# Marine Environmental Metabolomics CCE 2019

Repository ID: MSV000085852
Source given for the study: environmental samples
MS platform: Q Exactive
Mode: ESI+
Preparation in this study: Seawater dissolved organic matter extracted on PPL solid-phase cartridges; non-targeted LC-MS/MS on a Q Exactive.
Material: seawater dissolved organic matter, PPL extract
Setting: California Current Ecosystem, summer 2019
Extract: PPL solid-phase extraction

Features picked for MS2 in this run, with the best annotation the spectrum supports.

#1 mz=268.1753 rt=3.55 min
87.0447 999 C4H7O2+
89.0603 488 C4H9O2+
131.0704 467 C6H11O3+
133.0860 180 C6H13O3+
175.0966 196 C8H15O4+ (C3H11NO2 lost)
177.1123 129 C8H17O4+ (C3H9NO2 lost)
204.1010 155
208.0966 180
222.1124 253
250.0727 274
250.1077 378
250.1443 225
250.1805 132
251.1435 140
C11H26NO6+; most likely C11H22O6 as [M+NH4]+. No structure assigned.

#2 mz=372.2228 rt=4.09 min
87.0446 365 C4H7O2+
89.0602 425 C4H9O2+
117.0548 999 C5H9O3+
131.0703 122 C6H11O3+
133.0860 310 C6H13O3+
231.1015 114
245.1170 144
273.1125 181
291.1229 282
309.1336 196
319.1178 280
319.1543 113
337.1284 476
355.1387 244
C15H34NO9+; most likely C15H30O9 as [M+NH4]+. No structure assigned.
Structure candidates for C15H30O9 [M+NH4]+, most likely first: COC(=O)COCCOCCOCCOCCOCCOCCO, p=10% | O=C(O)CCOCCOCCOCCOCCOCCOCCO, p=9% | not listed, p=81%

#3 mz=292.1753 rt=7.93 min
93.0705 27
95.0861 999 C7H11+
155.1067 103 C9H15O2+
215.1279 159 C11H19O4+ (C2H7NO2 lost)
219.1744 86
C13H26NO6+; most likely C13H22O6 as [M+NH4]+. No structure assigned. Class: Carboxylic acids and derivatives.

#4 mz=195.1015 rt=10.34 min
81.0703 173 C6H9+
83.0498 168 C5H7O+
93.0703 169 C7H9+
95.0860 234 C7H11+
97.0652 211 C6H9O+ (C5H6O2 lost)
107.0860 438 C8H11+ (C3H4O3 lost)
111.0808 440 C7H11O+ (C4H4O2 lost)
121.1016 345 C9H13+ (C2H2O3 lost)
125.0963 999 C8H13O+ (C3H2O2 lost)
135.1168 169
139.1118 420 C9H15O+ (C2O2 lost)
153.1278 147
177.1640 149
195.1014 181 C11H15O3+ precursor
The ion is C11H15O3+.

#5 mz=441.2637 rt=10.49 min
81.0705 58 C6H9+
95.0862 48 C7H11+
107.0860 46 C8H11+
109.0654 53 C7H9O+
155.0708 84 C8H11O3+
175.0755 45 C11H11O2+
177.0909 60 C11H13O2+
181.1223 266 C11H17O2+
189.0916 44 C12H13O2+
203.1068 70 C13H15O2+
217.1224 154 C14H17O2+
218.1304 999 C14H18O2+•
355.1908 44 C22H27O4+ (C5H10O lost)
441.2669 144 C27H37O5+ precursor
The ion is C27H37O5+.

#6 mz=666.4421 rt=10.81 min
81.0342 107 C5H5O+
81.0705 132 C6H9+
85.1018 99 C6H13+
95.0860 126 C7H11+
109.0287 239 C6H5O2+
109.1015 184 C8H13+
113.0966 81 C7H13O+
127.0391 999 C6H7O3+
127.1119 391 C8H15O+
141.1275 148 C9H17O+
253.1447 71 C14H21O4+
397.2578 101
411.2722 73
527.3583 71
C33H64NO12+; most likely C33H60O12 as [M+NH4]+. No structure assigned. Class: Saccharolipids.

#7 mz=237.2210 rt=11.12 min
81.0704 41 C6H9+
93.0703 31 C7H9+
95.0859 51 C7H11+
97.0650 43 C6H9O+
107.0857 39 C8H11+
109.1015 25 C8H13+
111.0808 264 C7H11O+
123.1167 23 C9H15+
125.0959 32 C8H13O+
135.1168 36 C10H15+
139.1119 53 C9H15O+ (C7H14 lost)
167.1440 22 C11H19O+ (C5H10 lost)
195.1015 27
237.2212 999 C16H29O+ precursor
C16H29O+; most likely C16H28O as [M+H]+. No structure assigned.

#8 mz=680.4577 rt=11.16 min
81.0341 389 C5H5O+
81.0705 974 C6H9+
85.1017 348 C6H13+
95.0860 999 C7H11+
109.0287 767 C6H5O2+
109.1016 472 C8H13+
113.0965 370 C7H13O+
123.1171 832 C9H15+
127.0391 887 C6H7O3+
127.1119 720 C8H15O+
137.1325 429 C10H17+
141.1274 896 C9H17O+
411.2732 506
425.2892 480
C34H66NO12+; most likely C34H62O12 as [M+NH4]+. No structure assigned. Class: Saccharolipids.

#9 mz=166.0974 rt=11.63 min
83.0610 53 C4H7N2+ (C4H5NO lost)
97.0769 21
107.0608 46 C6H7N2+ (C2H5NO lost)
109.0768 22
111.0919 21
123.0916 43 C7H11N2+ (HNCO lost)
124.0871 999 C6H10N3+ (C2H2O lost)
125.0712 81 C6H9N2O+ (C2H3N lost)
125.0823 285
125.1073 22
148.0870 40 C8H10N3+ (H2O lost)
149.0810 58
149.1076 35
166.0970 306 C8H12N3O+ precursor
The ion is C8H12N3O+.

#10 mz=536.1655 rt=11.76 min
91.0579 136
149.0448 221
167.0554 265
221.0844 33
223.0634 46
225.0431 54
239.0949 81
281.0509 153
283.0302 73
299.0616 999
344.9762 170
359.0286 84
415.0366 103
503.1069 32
No annotation.

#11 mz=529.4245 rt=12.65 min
83.0861 229 C6H11+
85.1018 375 C6H13+
97.1015 187 C7H13+
111.1172 240 C8H15+
125.1326 132 C9H17+
149.0234 999 C8H5O3+
167.0350 56 C8H7O4+
174.8297 47
The ion is C34H57O4+. Class: Benzene and substituted derivatives.
